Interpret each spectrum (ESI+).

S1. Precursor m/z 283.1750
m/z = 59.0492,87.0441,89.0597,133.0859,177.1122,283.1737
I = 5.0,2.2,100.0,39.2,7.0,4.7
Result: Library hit: Hexaethylene glycol; C12H26O7; [M+H]+; OCCOCCOCCOCCOCCOCCO. Compound class: Organic oxygen compounds > Organooxygen compounds. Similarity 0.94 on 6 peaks. RT 2.6 min.
Annotated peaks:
- 87.0441 = C4H7O2+
- 89.0597 = C4H9O2+ (piece *CCOCCO)
- 133.0859 = C6H13O3+ (piece *CCOCCOCCO)
- 177.1122 = C8H17O4+ (piece *CCOCCOCCOCCO)
- 283.1737 = C12H27O7+ precursor

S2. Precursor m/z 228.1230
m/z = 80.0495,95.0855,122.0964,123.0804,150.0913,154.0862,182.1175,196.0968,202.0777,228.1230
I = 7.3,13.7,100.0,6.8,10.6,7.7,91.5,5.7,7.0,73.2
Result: Ion C11H18NO4+, likely [M+H]+ of C11H17NO4; structure open. Class: Carboxylic acids and derivatives. Confidence 0.91. RT 2.7 min.
Annotated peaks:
- 80.0495 = C5H6N+
- 95.0855 = C7H11+
- 122.0964 = C8H12N+
- 150.0913 = C9H12NO+ (C2H6O3 lost)
- 154.0862 = C8H12NO2+ (C3H6O2 lost)
- 182.1175 = C10H16NO2+ (CH2O2 lost)
- 196.0968 = C10H14NO3+ (CH4O lost)
- 228.1230 = C11H18NO4+ precursor
Structure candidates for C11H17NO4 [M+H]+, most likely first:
- C=C(C)C1CNC(C(=O)O)C1CC(=O)OC (in silico) 15%
- none of these 85%

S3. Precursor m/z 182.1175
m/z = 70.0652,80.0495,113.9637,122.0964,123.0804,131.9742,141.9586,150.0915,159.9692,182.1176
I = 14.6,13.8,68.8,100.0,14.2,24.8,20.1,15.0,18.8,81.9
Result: Composition C10H16NO2+; not identified further. May be an in-source fragment. Confidence 0.99. RT 2.7 min.
Annotated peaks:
- 70.0652 = C4H8N+
- 80.0495 = C5H6N+
- 122.0964 = C8H12N+ (C2H4O2 lost)
- 150.0915 = C9H12NO+ (CH4O lost)
- 182.1176 = C10H16NO2+ precursor

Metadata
Source given for the study: environmental samples
Study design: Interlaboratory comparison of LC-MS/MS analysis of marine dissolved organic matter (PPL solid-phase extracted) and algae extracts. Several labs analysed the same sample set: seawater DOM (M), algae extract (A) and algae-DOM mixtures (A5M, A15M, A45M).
Extract: PPL solid-phase extraction
Method: laboratory 19
Material: algae extract
Title: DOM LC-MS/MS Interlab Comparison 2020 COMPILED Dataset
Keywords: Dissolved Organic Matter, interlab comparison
